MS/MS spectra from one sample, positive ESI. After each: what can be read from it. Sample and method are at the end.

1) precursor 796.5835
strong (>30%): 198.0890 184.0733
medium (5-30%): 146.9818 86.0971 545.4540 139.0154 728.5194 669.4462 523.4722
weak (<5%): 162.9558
Tentative composition C45H83NO8P+. Retention time: 16.0 min.
Annotated peaks: m/z 728.5194 C44H73O6P+• | m/z 198.0890 C6H17NO4P+ | m/z 184.0733 C5H15NO4P+ | m/z 139.0154 C3H8O4P+ | m/z 86.0971 C5H12N+

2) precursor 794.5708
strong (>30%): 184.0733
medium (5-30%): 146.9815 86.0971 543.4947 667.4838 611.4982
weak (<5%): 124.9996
Likely formula C45H80NO8P ([M+H]+, ion C45H81NO8P+). Likely class: Glycerophospholipids. Retention time: 16.2 min.
Annotated peaks: m/z 184.0733 C5H15NO4P+ | m/z 86.0971 C5H12N+

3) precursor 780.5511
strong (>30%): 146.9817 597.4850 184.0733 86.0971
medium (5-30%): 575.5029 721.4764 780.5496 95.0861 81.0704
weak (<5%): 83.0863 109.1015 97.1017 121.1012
Likely formula C42H80NO8P ([M+Na]+, ion C42H80NNaO8P+). Likely class: Glycerophospholipids. Retention time: 16.3 min.
Annotated peaks: m/z 780.5496 precursor | m/z 575.5029 C35H68NaO4+ | m/z 146.9817 C2H5NaO4P+ | m/z 95.0861 C7H11+ | m/z 86.0971 C5H12N+ | m/z 81.0704 C6H9+

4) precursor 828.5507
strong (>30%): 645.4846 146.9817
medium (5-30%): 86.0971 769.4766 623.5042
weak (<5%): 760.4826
Likely formula C46H80NO8P ([M+Na]+, ion C46H80NNaO8P+). Likely class: Glycerophospholipids. Retention time: 16.4 min.
Annotated peaks: m/z 146.9817 C2H5NaO4P+ | m/z 86.0971 C5H12N+

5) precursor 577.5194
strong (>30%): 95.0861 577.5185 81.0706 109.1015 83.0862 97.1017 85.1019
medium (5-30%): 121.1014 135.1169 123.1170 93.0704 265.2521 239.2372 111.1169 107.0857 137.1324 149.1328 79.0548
The ion is C37H69O4+. Likely class: Glycerolipids. Retention time: 16.4 min.
Annotated peaks: m/z 577.5185 precursor | m/z 239.2372 C16H31O+ | m/z 149.1328 C11H17+ | m/z 137.1324 C10H17+ | m/z 135.1169 C10H15+ | m/z 123.1170 C9H15+ | m/z 121.1014 C9H13+ | m/z 111.1169 C8H15+ | m/z 109.1015 C8H13+ | m/z 107.0857 C8H11+ | m/z 97.1017 C7H13+ | m/z 95.0861 C7H11+ | m/z 93.0704 C7H9+ | m/z 85.1019 C6H13+ | m/z 83.0862 C6H11+ | m/z 81.0706 C6H9+ | m/z 79.0548 C6H7+

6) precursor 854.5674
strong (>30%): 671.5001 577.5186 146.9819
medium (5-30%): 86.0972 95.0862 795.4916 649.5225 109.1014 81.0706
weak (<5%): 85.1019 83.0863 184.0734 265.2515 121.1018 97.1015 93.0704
Likely formula C48H82NO8P ([M+Na]+, ion C48H82NNaO8P+). Likely class: Glycerophospholipids. Retention time: 16.5 min.
Annotated peaks: m/z 649.5225 C43H69O4+ | m/z 577.5186 C35H70NaO4+ | m/z 265.2515 C16H34NaO+ | m/z 146.9819 C2H5NaO4P+ | m/z 109.1014 C8H13+ | m/z 95.0862 C7H11+ | m/z 86.0972 C5H12N+ | m/z 85.1019 C6H13+ | m/z 83.0863 C6H11+ | m/z 81.0706 C6H9+

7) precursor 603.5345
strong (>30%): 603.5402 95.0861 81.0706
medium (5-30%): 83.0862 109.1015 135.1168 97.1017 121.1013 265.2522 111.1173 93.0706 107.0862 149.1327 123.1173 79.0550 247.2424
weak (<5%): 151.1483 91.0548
The ion is C39H71O4+. Likely class: Glycerolipids. Retention time: 16.5 min.
Annotated peaks: m/z 603.5402 precursor | m/z 247.2424 C18H31+ | m/z 151.1483 C11H19+ | m/z 149.1327 C11H17+ | m/z 135.1168 C10H15+ | m/z 123.1173 C9H15+ | m/z 121.1013 C9H13+ | m/z 111.1173 C8H15+ | m/z 109.1015 C8H13+ | m/z 107.0862 C8H11+ | m/z 97.1017 C7H13+ | m/z 95.0861 C7H11+ | m/z 93.0706 C7H9+ | m/z 91.0548 C7H7+ | m/z 83.0862 C6H11+ | m/z 81.0706 C6H9+ | m/z 79.0550 C6H7+

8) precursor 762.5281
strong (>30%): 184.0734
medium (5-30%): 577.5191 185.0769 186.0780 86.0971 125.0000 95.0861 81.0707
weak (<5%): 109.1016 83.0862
[M+H]+ of PS 34:1, C40H76NO10P. Retention time: 16.8 min.
Annotated peaks: m/z 184.0734 C5H15NO4P+ | m/z 125.0000 C2H6O4P+ | m/z 109.1016 C8H13+ | m/z 95.0861 C7H11+ | m/z 86.0971 C5H12N+ | m/z 81.0707 C6H9+

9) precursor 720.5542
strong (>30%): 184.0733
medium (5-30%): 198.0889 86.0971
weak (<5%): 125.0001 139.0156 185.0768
Fragments are those of a phosphatidylcholine. Mass fits PC 31:0, C39H78NO8P, as [M+H]+. Only the total of carbons and double bonds is known. Retention time: 16.8 min.
Annotated peaks: m/z 198.0889 C6H17NO4P+ | m/z 184.0733 C5H15NO4P+ | m/z 86.0971 C5H12N+

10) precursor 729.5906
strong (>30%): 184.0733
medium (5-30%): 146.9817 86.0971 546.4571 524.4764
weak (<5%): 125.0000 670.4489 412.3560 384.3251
[M+H]+ of SM 36:2;O2, C41H81N2O6P. Retention time: 17.0 min.
Annotated peaks: m/z 184.0733 C5H15NO4P+ | m/z 125.0000 C2H6O4P+ | m/z 86.0971 C5H12N+

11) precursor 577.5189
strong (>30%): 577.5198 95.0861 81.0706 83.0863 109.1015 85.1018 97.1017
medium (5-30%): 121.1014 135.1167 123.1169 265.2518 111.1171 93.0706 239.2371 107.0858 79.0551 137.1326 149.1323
Likely formula C37H70O5 ([M+H-H2O]+, ion C37H69O4+). Likely class: Glycerolipids. Retention time: 17.0 min.
Annotated peaks: m/z 577.5198 precursor | m/z 239.2371 C16H31O+ | m/z 149.1323 C11H17+ | m/z 137.1326 C10H17+ | m/z 135.1167 C10H15+ | m/z 123.1169 C9H15+ | m/z 121.1014 C9H13+ | m/z 111.1171 C8H15+ | m/z 109.1015 C8H13+ | m/z 107.0858 C8H11+ | m/z 97.1017 C7H13+ | m/z 95.0861 C7H11+ | m/z 93.0706 C7H9+ | m/z 85.1018 C6H13+ | m/z 83.0863 C6H11+ | m/z 81.0706 C6H9+ | m/z 79.0551 C6H7+

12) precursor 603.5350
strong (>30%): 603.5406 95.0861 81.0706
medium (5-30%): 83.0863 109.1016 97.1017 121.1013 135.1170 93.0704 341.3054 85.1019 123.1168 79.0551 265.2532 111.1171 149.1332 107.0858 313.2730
Likely formula C39H72O5 ([M+H-H2O]+, ion C39H71O4+). Likely class: Glycerolipids. Retention time: 17.4 min.
Annotated peaks: m/z 603.5406 precursor | m/z 341.3054 C21H41O3+ | m/z 265.2532 C18H33O+ | m/z 149.1332 C11H17+ | m/z 135.1170 C10H15+ | m/z 123.1168 C9H15+ | m/z 121.1013 C9H13+ | m/z 111.1171 C8H15+ | m/z 109.1016 C8H13+ | m/z 107.0858 C8H11+ | m/z 97.1017 C7H13+ | m/z 95.0861 C7H11+ | m/z 93.0704 C7H9+ | m/z 85.1019 C6H13+ | m/z 83.0863 C6H11+ | m/z 81.0706 C6H9+ | m/z 79.0551 C6H7+

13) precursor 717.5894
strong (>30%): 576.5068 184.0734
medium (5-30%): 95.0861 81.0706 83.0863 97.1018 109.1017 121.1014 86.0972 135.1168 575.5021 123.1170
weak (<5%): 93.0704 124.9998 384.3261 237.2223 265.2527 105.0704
[M+H]+ of SM 35:1;O2, C40H81N2O6P (rule-based lipid annotation). Only the total of carbons and double bonds is known. Retention time: 17.5 min.
Annotated peaks: m/z 237.2223 C16H29O+ | m/z 184.0734 C5H15NO4P+ | m/z 135.1168 C10H15+ | m/z 124.9998 C2H6O4P+ | m/z 123.1170 C9H15+ | m/z 121.1014 C9H13+ | m/z 109.1017 C8H13+ | m/z 105.0704 C8H9+ | m/z 97.1018 C7H13+ | m/z 95.0861 C7H11+ | m/z 93.0704 C7H9+ | m/z 86.0972 C5H12N+ | m/z 83.0863 C6H11+ | m/z 81.0706 C6H9+

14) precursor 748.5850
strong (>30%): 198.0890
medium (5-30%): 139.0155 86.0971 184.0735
The ion is C41H83NO8P+. Likely class: Glycerophospholipids. Retention time: 17.6 min.
Structure candidates for C41H83NO8P [M]+, most likely first: 0.30 CCCCCCCCCCCCCCCC(=O)OCC(COP(=O)(OC)OCC[N+](C)(C)C)OC(=O)CCCCCCCCCCCCCCC | 0.70 none of these
Annotated peaks: m/z 198.0890 C6H17NO4P+ | m/z 184.0735 C5H15NO4P+ | m/z 139.0155 C3H8O4P+ | m/z 86.0971 C5H12N+

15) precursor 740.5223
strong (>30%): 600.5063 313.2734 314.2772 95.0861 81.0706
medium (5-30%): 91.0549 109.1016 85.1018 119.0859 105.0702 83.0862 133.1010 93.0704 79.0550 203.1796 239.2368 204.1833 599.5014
The ion is C41H75NO8P+. Likely class: Glycerophospholipids. Retention time: 17.8 min.
Annotated peaks: m/z 203.1796 C15H23+ | m/z 133.1010 C10H13+ | m/z 119.0859 C9H11+ | m/z 109.1016 C8H13+ | m/z 105.0702 C8H9+ | m/z 95.0861 C7H11+ | m/z 93.0704 C7H9+ | m/z 91.0549 C7H7+ | m/z 85.1018 C6H13+ | m/z 83.0862 C6H11+ | m/z 81.0706 C6H9+ | m/z 79.0550 C6H7+

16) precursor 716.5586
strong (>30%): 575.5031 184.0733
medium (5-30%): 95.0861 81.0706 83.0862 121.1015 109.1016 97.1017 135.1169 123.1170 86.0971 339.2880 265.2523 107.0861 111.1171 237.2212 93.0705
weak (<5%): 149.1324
Lipid: PC O-32:2 (C40H78NO7P, [M+H]+). Sum composition; the individual chains are not resolved. Retention time: 18.0 min.
Annotated peaks: m/z 184.0733 C5H15NO4P+ | m/z 149.1324 C11H17+ | m/z 135.1169 C10H15+ | m/z 123.1170 C9H15+ | m/z 121.1015 C9H13+ | m/z 111.1171 C8H15+ | m/z 109.1016 C8H13+ | m/z 107.0861 C8H11+ | m/z 97.1017 C7H13+ | m/z 95.0861 C7H11+ | m/z 93.0705 C7H9+ | m/z 86.0971 C5H12N+ | m/z 83.0862 C6H11+ | m/z 81.0706 C6H9+

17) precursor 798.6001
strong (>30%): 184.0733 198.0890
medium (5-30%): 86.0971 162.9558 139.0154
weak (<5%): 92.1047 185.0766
The ion is C45H85NO8P+. Likely class: Glycerophospholipids. Retention time: 18.0 min.
Annotated peaks: m/z 198.0890 C6H17NO4P+ | m/z 184.0733 C5H15NO4P+ | m/z 139.0154 C3H8O4P+ | m/z 86.0971 C5H12N+

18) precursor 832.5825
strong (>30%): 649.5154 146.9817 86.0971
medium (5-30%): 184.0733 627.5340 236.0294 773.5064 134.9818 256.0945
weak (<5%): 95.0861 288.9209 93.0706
Likely formula C46H84NO8P ([M+Na]+, ion C46H84NNaO8P+). Likely class: Glycerophospholipids. Retention time: 18.2 min.
Annotated peaks: m/z 627.5340 C39H72NaO4+ | m/z 146.9817 C2H5NaO4P+ | m/z 134.9818 CH5NaO4P+ | m/z 95.0861 C7H11+ | m/z 86.0971 C5H12N+

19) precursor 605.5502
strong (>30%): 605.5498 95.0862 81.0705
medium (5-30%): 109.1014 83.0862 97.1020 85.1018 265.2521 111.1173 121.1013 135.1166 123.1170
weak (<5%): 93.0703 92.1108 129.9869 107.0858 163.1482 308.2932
Likely formula C39H74O5 ([M+H-H2O]+, ion C39H73O4+). Likely class: Glycerolipids. Retention time: 18.5 min.
Annotated peaks: m/z 605.5498 precursor | m/z 163.1482 C12H19+ | m/z 135.1166 C10H15+ | m/z 123.1170 C9H15+ | m/z 121.1013 C9H13+ | m/z 111.1173 C8H15+ | m/z 109.1014 C8H13+ | m/z 107.0858 C8H11+ | m/z 97.1020 C7H13+ | m/z 95.0862 C7H11+ | m/z 93.0703 C7H9+ | m/z 85.1018 C6H13+ | m/z 83.0862 C6H11+ | m/z 81.0705 C6H9+

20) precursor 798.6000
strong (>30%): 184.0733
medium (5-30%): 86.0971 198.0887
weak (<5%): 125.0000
The ion is C45H85NO8P+. Likely class: Glycerophospholipids. Retention time: 18.6 min.
Annotated peaks: m/z 198.0887 C10H14O4+• | m/z 184.0733 C5H15NO4P+ | m/z 86.0971 C5H12N+

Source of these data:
Organism: Homo sapiens
Mass spectrometer: Exactive (Thermo Scientific)
Study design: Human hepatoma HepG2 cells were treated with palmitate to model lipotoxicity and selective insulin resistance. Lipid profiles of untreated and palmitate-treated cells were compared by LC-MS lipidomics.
Treatment: palmitate
Material: hepatoma cells
Extract: chloroform/methanol
Strain: HepG2
Data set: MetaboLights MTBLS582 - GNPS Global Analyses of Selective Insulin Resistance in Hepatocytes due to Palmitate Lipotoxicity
